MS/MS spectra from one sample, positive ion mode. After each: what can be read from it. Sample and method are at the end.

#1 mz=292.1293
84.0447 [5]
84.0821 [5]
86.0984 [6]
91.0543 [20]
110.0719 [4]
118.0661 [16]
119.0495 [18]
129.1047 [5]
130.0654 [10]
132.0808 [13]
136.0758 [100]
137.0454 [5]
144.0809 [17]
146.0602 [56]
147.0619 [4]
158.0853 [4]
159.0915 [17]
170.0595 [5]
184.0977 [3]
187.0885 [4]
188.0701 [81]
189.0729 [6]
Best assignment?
Ion formula C14H18N3O4+; adduct and structure open. Likely class: Carboxylic acids and derivatives. Eluted at 216 s.
Peaks:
  188.0701: C11H10NO2+
  170.0595: C11H8NO+
  159.0915: C10H11N2+
  146.0602: C9H8NO+
  144.0809: C10H10N+
  136.0758: C8H10NO+
  132.0808: C9H10N+
  130.0654: C9H8N+
  119.0495: C8H7O+
  91.0543: C7H7+
  84.0447: C4H6NO+
Candidates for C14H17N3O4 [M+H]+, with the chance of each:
  NC(CO)C(=O)NC(Cc1c[nH]c2ccccc12)C(=O)O (0.30)
  Trp-Ser, NC(Cc1c[nH]c2ccccc12)C(=O)NC(CO)C(=O)O (0.03)
  none of these (0.67)

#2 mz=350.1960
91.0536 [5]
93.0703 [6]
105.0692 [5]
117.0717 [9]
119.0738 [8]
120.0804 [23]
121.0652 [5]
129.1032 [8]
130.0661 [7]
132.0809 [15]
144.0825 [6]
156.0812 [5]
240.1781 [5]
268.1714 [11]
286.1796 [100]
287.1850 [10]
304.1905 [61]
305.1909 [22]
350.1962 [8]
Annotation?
Likely formula C19H27NO5 ([M+H]+, ion C19H28NO5+). Eluted at 268 s.
Peaks:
  350.1962: C19H28NO5+ precursor
  304.1905: C18H26NO3+ (CH2O2 lost)
  286.1796: C18H24NO2+ (CH2O2 + H2O lost)
  156.0812: C11H10N+
  132.0809: C9H10N+
  121.0652: C8H9O+
  120.0804: C8H10N+
  105.0692: C8H9+
  93.0703: C7H9+
  91.0536: C7H7+

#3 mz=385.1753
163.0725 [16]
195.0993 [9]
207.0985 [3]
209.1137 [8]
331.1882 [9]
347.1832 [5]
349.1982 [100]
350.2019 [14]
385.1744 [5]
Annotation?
Likely formula C18H31ClO5 ([M+Na]+, ion C18H31ClNaO5+). Eluted at 315 s.
Peaks:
  385.1744: C18H31ClNaO5+ precursor
  349.1982: C18H30NaO5+ (HCl lost)
  195.0993: C9H16NaO3+
  163.0725: C8H12NaO2+

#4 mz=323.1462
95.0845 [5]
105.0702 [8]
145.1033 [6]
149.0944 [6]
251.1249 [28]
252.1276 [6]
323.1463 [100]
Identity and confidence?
Ion formula C15H24NaO6+; adduct and structure open. Eluted at 366 s.
Peaks:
  323.1463: C15H24NaO6+ precursor
  251.1249: C12H20NaO4+ (C3H4O2 lost)
  149.0944: C8H14NaO+
  105.0702: C8H9+
  95.0845: C7H11+

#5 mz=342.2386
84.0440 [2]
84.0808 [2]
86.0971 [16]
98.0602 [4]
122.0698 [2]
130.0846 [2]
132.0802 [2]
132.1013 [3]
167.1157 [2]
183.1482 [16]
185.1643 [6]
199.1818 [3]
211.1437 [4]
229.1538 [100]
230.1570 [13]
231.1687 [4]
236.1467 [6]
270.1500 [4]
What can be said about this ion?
[M+H]+ of C17H31N3O4: diprotin A, CCC(C)C(N)C(=O)N1CCCC1C(=O)NC(C(=O)O)C(C)CC, or an isomer much like it. Likely class: Carboxylic acids and derivatives. Eluted at 245 s.
Peaks:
  229.1538: C11H21N2O3+
  211.1437: C11H19N2O2+
  185.1643: C10H21N2O+
  183.1482: C10H19N2O+
  98.0602: C5H8NO+
  86.0971: C5H12N+
Candidates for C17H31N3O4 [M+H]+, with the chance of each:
  diprotin A, CCC(C)C(N)C(=O)N1CCCC1C(=O)NC(C(=O)O)C(C)CC (0.19)
  Leu-Pro-Ile, CCC(C)C(NC(=O)C1CCCN1C(=O)C(N)CC(C)C)C(=O)O (0.07)
  Ile-Pro-Leu, CCC(C)C(N)C(=O)N1CCCC1C(=O)NC(CC(C)C)C(=O)O (0.06)
  Leu-Pro-Leu, CC(C)CC(N)C(=O)N1CCCC1C(=O)NC(CC(C)C)C(=O)O (0.05)
  none of these (0.63)

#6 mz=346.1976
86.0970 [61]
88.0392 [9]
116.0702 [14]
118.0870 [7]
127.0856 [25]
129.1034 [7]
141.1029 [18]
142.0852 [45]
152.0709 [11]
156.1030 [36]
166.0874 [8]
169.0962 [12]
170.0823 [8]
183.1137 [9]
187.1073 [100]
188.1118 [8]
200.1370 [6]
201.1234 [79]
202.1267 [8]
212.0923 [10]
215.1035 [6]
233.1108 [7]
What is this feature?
Likely formula C15H27N3O6 ([M+H]+, ion C15H28N3O6+). Eluted at 223 s.
Peaks:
  215.1035: C9H15N2O4+
  212.0923: C10H14NO4+
  201.1234: C9H17N2O3+
  187.1073: C8H15N2O3+
  183.1137: C9H15N2O2+
  169.0962: C8H13N2O2+
  152.0709: C8H10NO2+
  142.0852: C7H12NO2+
  141.1029: C7H13N2O+
  127.0856: C6H11N2O+
  118.0870: C5H12NO2+
  116.0702: C5H10NO2+
  88.0392: C3H6NO2+
  86.0970: C5H12N+

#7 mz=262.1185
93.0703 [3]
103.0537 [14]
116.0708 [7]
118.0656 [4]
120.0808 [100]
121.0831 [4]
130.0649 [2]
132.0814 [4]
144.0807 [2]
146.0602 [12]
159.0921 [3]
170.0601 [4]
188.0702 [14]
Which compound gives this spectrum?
Likely formula C13H15N3O3 ([M+H]+, ion C13H16N3O3+). Likely class: Carboxylic acids and derivatives. Eluted at 218 s.
Peaks:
  188.0702: C11H10NO2+ (C2H6N2O lost)
  146.0602: C9H8NO+
  132.0814: C9H10N+
  120.0808: C8H10N+
  118.0656: C8H8N+
  116.0708: C5H10NO2+
  103.0537: C8H7+
Candidates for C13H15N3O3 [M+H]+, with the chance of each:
  Glycyl-tryptophan, NCC(=O)NC(Cc1c[nH]c2ccccc12)C(=O)O (0.36)
  none of these (0.64)

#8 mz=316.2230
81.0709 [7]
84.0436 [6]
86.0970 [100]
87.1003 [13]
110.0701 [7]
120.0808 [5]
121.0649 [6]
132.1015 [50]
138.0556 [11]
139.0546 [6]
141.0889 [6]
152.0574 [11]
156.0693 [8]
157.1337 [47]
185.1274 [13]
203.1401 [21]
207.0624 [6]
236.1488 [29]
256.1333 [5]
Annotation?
Likely formula C15H29N3O4 ([M+H]+, ion C15H30N3O4+). Eluted at 240 s.
Peaks:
  157.1337: C8H17N2O+
  152.0574: C7H8N2O2+•
  139.0546: C11H7+
  138.0556: C7H8NO2+
  132.1015: C6H14NO2+
  121.0649: C8H9O+
  120.0808: C8H10N+
  86.0970: C5H12N+
  84.0436: C4H6NO+
Candidates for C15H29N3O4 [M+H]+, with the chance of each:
  Leu-Ala-Leu, CC(C)CC(N)C(=O)NC(C)C(=O)NC(CC(C)C)C(=O)O (0.13)
  none of these (0.87)

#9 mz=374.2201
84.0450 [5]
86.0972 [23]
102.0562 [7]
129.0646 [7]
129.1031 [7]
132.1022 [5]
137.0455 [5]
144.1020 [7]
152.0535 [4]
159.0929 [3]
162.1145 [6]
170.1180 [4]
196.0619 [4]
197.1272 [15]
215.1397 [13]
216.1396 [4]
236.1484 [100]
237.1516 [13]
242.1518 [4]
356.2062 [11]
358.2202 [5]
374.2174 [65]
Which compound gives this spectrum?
Unknown. Eluted at 237 s.

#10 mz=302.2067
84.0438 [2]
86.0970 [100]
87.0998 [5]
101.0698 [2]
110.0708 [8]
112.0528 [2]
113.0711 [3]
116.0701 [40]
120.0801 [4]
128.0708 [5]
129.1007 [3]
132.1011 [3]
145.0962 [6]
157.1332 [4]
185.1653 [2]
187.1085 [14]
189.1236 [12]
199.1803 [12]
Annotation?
Likely formula C14H27N3O4 ([M+H]+, ion C14H28N3O4+). Eluted at 203 s.
Peaks:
  199.1803: C11H23N2O+
  189.1236: C8H17N2O3+
  187.1085: C8H15N2O3+
  157.1332: C8H17N2O+
  145.0962: C6H13N2O2+
  128.0708: C6H10NO2+
  120.0801: C8H10N+
  116.0701: C5H10NO2+
  110.0708: C5H8N3+
  86.0970: C5H12N+

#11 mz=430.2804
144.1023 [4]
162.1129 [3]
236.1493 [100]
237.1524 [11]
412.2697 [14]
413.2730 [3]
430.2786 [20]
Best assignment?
Likely formula C22H39NO7 ([M+H]+, ion C22H40NO7+). Eluted at 272 s.
Peaks:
  430.2786: C22H40NO7+ precursor
  412.2697: C22H38NO6+ (H2O lost)
  236.1493: C10H22NO5+

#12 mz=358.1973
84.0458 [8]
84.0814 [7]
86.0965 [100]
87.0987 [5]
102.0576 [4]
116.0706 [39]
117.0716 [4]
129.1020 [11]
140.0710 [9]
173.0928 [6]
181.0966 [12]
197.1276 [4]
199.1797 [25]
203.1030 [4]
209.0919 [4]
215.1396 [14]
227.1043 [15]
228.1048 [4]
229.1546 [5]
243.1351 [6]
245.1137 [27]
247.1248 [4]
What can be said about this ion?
Likely formula C16H27N3O6 ([M+H]+, ion C16H28N3O6+). Likely class: Carboxylic acids and derivatives. Eluted at 205 s.
Peaks:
  245.1137: C10H17N2O5+
  229.1546: C11H21N2O3+
  227.1043: C13H13N3O+•
  215.1396: C10H19N2O3+
  203.1030: C8H15N2O4+
  199.1797: C11H23N2O+
  197.1276: C10H17N2O2+
  181.0966: C9H13N2O2+
  173.0928: C7H13N2O3+
  140.0710: C7H10NO2+
  129.1020: C6H13N2O+
  116.0706: C5H10NO2+
  86.0965: C5H12N+
  84.0814: C5H10N+
Candidates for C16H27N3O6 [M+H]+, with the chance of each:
  Glu-Ile-Pro, CCC(C)C(NC(=O)C(N)CCC(=O)O)C(=O)N1CCCC1C(=O)O (0.05)
  Glu-Leu-Pro, CC(C)CC(NC(=O)C(N)CCC(=O)O)C(=O)N1CCCC1C(=O)O (0.05)
  Ile-Glu-Pro, CCC(C)C(N)C(=O)NC(CCC(=O)O)C(=O)N1CCCC1C(=O)O (0.04)
  Leu-Glu-Pro, CC(C)CC(N)C(=O)NC(CCC(=O)O)C(=O)N1CCCC1C(=O)O (0.04)
  none of these (0.82)

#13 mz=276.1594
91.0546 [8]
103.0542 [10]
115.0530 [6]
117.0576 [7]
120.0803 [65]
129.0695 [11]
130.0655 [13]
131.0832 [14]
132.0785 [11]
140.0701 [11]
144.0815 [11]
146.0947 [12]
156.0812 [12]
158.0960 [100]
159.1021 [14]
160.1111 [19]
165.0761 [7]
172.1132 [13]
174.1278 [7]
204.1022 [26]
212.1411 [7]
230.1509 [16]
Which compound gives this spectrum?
Likely formula C16H21NO3 ([M+H]+, ion C16H22NO3+). Eluted at 246 s.
Peaks:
  204.1022: C12H14NO2+ (C4H8O lost)
  174.1278: C12H16N+
  160.1111: C11H14N+
  158.0960: C11H12N+
  156.0812: C11H10N+
  144.0815: C10H10N+
  140.0701: C7H10NO2+
  130.0655: C9H8N+
  129.0695: C10H9+
  120.0803: C8H10N+
  103.0542: C8H7+
  91.0546: C7H7+
Candidates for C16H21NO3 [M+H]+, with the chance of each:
  2-[[(E)-hept-2-enoyl]amino]-3-phenylpropanoic acid, CCCCC=CC(=O)NC(Cc1ccccc1)C(=O)O (0.17)
  N-(cyclohexylcarbonyl)phenylalanine, O=C(NC(Cc1ccccc1)C(=O)O)C1CCCCC1 (0.06)
  none of these (0.77)

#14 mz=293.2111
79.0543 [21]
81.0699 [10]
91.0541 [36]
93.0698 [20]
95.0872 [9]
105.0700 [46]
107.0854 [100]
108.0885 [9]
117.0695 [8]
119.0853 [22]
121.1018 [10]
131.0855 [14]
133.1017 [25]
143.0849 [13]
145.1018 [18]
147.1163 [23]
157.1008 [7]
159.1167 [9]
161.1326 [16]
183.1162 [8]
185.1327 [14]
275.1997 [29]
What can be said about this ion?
Likely formula C18H28O3 ([M+H]+, ion C18H29O3+). Eluted at 329 s.
Peaks:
  275.1997: C18H27O2+ (H2O lost)
  161.1326: C12H17+
  159.1167: C12H15+
  157.1008: C12H13+
  147.1163: C11H15+
  145.1018: C11H13+
  143.0849: C11H11+
  133.1017: C10H13+
  131.0855: C10H11+
  121.1018: C9H13+
  119.0853: C9H11+
  117.0695: C9H9+
  107.0854: C8H11+
  105.0700: C8H9+
  93.0698: C7H9+
  91.0541: C7H7+
  81.0699: C6H9+
  79.0543: C6H7+

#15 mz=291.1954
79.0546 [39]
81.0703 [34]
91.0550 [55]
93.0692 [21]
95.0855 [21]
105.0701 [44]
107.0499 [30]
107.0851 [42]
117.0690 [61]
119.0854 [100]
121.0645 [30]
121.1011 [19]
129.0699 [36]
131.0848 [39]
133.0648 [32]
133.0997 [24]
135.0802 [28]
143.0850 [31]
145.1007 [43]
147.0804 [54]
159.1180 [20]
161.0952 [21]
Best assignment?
Ion formula C18H27O3+; adduct and structure open. Eluted at 343 s.
Peaks:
  161.0952: C11H13O+
  147.0804: C10H11O+
  145.1007: C11H13+
  143.0850: C11H11+
  135.0802: C9H11O+
  133.0648: C9H9O+
  131.0848: C10H11+
  129.0699: C10H9+
  121.1011: C9H13+
  121.0645: C8H9O+
  119.0854: C9H11+
  117.0690: C9H9+
  107.0851: C8H11+
  107.0499: C7H7O+
  105.0701: C8H9+
  95.0855: C7H11+
  93.0692: C7H9+
  91.0550: C7H7+
  81.0703: C6H9+
  79.0546: C6H7+

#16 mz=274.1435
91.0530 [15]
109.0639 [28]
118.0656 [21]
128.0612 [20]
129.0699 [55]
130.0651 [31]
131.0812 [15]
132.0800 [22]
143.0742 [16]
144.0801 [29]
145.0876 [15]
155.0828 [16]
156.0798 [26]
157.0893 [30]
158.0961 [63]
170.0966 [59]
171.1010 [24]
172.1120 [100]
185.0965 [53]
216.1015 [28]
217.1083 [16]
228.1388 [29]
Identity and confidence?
Likely formula C16H19NO3 ([M+H]+, ion C16H20NO3+). Eluted at 254 s.
Peaks:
  228.1388: C15H18NO+ (CH2O2 lost)
  216.1015: C13H14NO2+ (C3H6O lost)
  185.0965: C13H13O+ (C3H7NO2 lost)
  172.1120: C12H14N+
  170.0966: C12H12N+
  158.0961: C11H12N+
  157.0893: C11H11N+•
  156.0798: C11H10N+
  145.0876: C10H11N+•
  144.0801: C10H10N+
  132.0800: C9H10N+
  130.0651: C9H8N+
  129.0699: C10H9+
  128.0612: C10H8+•
  118.0656: C8H8N+
  109.0639: C7H9O+

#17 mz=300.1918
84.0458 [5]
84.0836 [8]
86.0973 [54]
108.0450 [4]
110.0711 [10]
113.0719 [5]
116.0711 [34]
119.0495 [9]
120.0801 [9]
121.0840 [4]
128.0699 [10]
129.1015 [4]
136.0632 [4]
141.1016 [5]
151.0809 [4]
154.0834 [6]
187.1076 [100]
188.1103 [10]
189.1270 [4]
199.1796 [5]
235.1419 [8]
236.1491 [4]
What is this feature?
Likely formula C14H25N3O4 ([M+H]+, ion C14H26N3O4+). Eluted at 201 s.
Peaks:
  199.1796: C11H23N2O+
  189.1270: C13H17O+
  187.1076: C8H15N2O3+
  141.1016: C7H13N2O+
  128.0699: C6H10NO2+
  120.0801: C8H10N+
  119.0495: C8H7O+
  116.0711: C5H10NO2+
  110.0711: C5H8N3+
  108.0450: C6H6NO+
  86.0973: C5H12N+
Candidates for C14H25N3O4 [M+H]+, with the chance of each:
  Leu-Ala-Pro, CC(C)CC(N)C(=O)NC(C)C(=O)N1CCCC1C(=O)O (0.08)
  Ile-Ala-Pro, CCC(C)C(N)C(=O)NC(C)C(=O)N1CCCC1C(=O)O (0.06)
  none of these (0.86)

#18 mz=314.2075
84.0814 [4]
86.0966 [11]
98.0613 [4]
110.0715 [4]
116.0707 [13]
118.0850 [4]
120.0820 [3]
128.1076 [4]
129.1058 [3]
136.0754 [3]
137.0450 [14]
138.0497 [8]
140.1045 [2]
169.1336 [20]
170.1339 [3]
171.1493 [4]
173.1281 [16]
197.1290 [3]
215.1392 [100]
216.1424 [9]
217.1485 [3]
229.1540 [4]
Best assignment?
Likely formula C15H27N3O4 ([M+H]+, ion C15H28N3O4+). Eluted at 210 s.
Peaks:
  215.1392: C10H19N2O3+ (C5H9NO lost)
  173.1281: C8H17N2O2+
  169.1336: C9H17N2O+
  116.0707: C5H10NO2+
  86.0966: C5H12N+
  84.0814: C5H10N+

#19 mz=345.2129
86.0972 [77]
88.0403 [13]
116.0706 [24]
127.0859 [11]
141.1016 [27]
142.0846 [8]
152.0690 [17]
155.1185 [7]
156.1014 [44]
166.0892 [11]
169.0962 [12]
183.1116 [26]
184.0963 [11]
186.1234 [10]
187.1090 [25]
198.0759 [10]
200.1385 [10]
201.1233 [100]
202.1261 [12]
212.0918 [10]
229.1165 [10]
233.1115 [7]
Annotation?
Likely formula C15H28N4O5 ([M+H]+, ion C15H29N4O5+). Eluted at 223 s.
Peaks:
  212.0918: C10H14NO4+
  201.1233: C9H17N2O3+
  200.1385: C9H18N3O2+
  198.0759: C9H12NO4+
  186.1234: C8H16N3O2+
  184.0963: C9H14NO3+
  169.0962: C8H13N2O2+
  156.1014: C8H14NO2+
  155.1185: C8H15N2O+
  152.0690: C6H8N4O+•
  141.1016: C7H13N2O+
  127.0859: C6H11N2O+
  116.0706: C5H10NO2+
  86.0972: C5H12N+
Candidates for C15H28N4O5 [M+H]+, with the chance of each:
  Asn-Leu-Val, CC(C)CC(NC(=O)C(N)CC(N)=O)C(=O)NC(C(=O)O)C(C)C (0.07)
  Asn-Val-Leu, CC(C)CC(NC(=O)C(NC(=O)C(N)CC(N)=O)C(C)C)C(=O)O (0.05)
  Leu-Asn-Val, CC(C)CC(N)C(=O)NC(CC(N)=O)C(=O)NC(C(=O)O)C(C)C (0.04)
  none of these (0.84)

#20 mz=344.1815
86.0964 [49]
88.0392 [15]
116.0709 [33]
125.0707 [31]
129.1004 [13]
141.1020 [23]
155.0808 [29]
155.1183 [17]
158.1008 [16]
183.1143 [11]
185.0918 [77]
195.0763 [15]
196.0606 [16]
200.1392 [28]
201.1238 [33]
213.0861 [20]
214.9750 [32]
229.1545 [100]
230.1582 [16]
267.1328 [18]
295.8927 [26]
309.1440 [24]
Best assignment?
Likely formula C15H25N3O6 ([M+H]+, ion C15H26N3O6+). Eluted at 213 s.
Peaks:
  309.1440: C15H21N2O5+ (H2O + NH3 lost)
  267.1328: C13H19N2O4+ (C2H7NO2 lost)
  229.1545: C11H21N2O3+
  213.0861: C9H13N2O4+
  201.1238: C9H17N2O3+
  200.1392: C9H18N3O2+
  196.0606: C9H10NO4+
  195.0763: C9H11N2O3+
  185.0918: C8H13N2O3+
  155.1183: C8H15N2O+
  155.0808: C7H11N2O2+
  141.1020: C7H13N2O+
  125.0707: C6H9N2O+
  116.0709: C5H10NO2+
  88.0392: C3H6NO2+
  86.0964: C5H12N+

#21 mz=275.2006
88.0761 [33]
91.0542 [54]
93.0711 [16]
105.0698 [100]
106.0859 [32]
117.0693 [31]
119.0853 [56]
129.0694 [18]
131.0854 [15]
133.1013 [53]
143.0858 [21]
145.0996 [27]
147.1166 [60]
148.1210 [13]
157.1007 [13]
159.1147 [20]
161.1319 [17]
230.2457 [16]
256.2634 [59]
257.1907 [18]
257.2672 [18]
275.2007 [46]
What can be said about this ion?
Ion formula C18H27O2+; adduct and structure open. Likely class: Fatty Acyls. Eluted at 328 s.
Peaks:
  275.2007: C18H27O2+ precursor
  257.1907: C18H25O+ (H2O lost)
  161.1319: C12H17+
  157.1007: C12H13+
  147.1166: C11H15+
  143.0858: C11H11+
  133.1013: C10H13+
  131.0854: C10H11+
  129.0694: C10H9+
  119.0853: C9H11+
  117.0693: C9H9+
  105.0698: C8H9+
  91.0542: C7H7+

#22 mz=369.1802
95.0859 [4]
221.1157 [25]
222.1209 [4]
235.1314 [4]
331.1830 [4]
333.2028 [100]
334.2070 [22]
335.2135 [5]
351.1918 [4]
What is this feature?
Likely formula C18H31ClO4 ([M+Na]+, ion C18H31ClNaO4+). Eluted at 370 s.
Peaks:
  333.2028: C18H30NaO4+ (HCl lost)
  221.1157: C11H18NaO3+

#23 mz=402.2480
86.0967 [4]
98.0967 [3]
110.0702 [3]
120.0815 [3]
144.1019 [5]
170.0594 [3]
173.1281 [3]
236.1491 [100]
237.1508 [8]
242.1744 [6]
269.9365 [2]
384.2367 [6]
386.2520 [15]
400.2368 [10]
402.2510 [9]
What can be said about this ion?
Ion formula probably C20H36NO7+. This ion alone may not settle the call. Eluted at 254 s.
Peaks:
  402.2510: C20H36NO7+ precursor
  384.2367: C20H34NO6+ (H2O lost)
  242.1744: C13H24NO3+
  236.1491: C10H22NO5+

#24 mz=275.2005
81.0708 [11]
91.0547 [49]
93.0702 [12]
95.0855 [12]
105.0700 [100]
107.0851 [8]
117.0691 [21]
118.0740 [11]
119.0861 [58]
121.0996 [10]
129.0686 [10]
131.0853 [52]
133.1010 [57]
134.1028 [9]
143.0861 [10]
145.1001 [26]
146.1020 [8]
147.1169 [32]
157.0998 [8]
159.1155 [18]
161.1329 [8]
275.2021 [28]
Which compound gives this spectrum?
Ion formula C18H27O2+; adduct and structure open. Likely class: Fatty Acyls. Eluted at 369 s.
Peaks:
  275.2021: C18H27O2+ precursor
  161.1329: C12H17+
  147.1169: C11H15+
  143.0861: C11H11+
  133.1010: C10H13+
  131.0853: C10H11+
  119.0861: C9H11+
  117.0691: C9H9+
  107.0851: C8H11+
  105.0700: C8H9+
  95.0855: C7H11+
  93.0702: C7H9+
  91.0547: C7H7+
  81.0708: C6H9+

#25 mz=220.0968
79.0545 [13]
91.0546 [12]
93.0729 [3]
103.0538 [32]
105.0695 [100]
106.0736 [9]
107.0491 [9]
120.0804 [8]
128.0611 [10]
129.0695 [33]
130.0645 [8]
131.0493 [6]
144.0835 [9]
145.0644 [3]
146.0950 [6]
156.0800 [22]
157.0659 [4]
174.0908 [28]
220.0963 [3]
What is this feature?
Ion formula C12H14NO3+; adduct and structure open. Likely class: Carboxylic acids and derivatives. Eluted at 259 s.
Peaks:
  220.0963: C12H14NO3+ precursor
  174.0908: C11H12NO+ (CH2O2 lost)
  156.0800: C11H10N+ (CH2O2 + H2O lost)
  131.0493: C9H7O+ (C3H7NO2 lost)
  130.0645: C9H8N+ (C3H6O3 lost)
  129.0695: C10H9+ (C2H5NO3 lost)
  120.0804: C8H10N+
  107.0491: C7H7O+
  105.0695: C8H9+
  103.0538: C8H7+
  91.0546: C7H7+
  79.0545: C6H7+

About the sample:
Listed for the study as a whole: Ulva, Gracilaria, Asparagopsis, Halymenia
Mass spectrometer: maXis
Preparation in this study: 50% methanol/water extracts of dried seaweed; LC-MS/MS on a Bruker maXis qTOF.
Sample metadata: material: seaweed thallus; extract: 50% methanol/water
Study: Macroalgae samples from Kona, HI
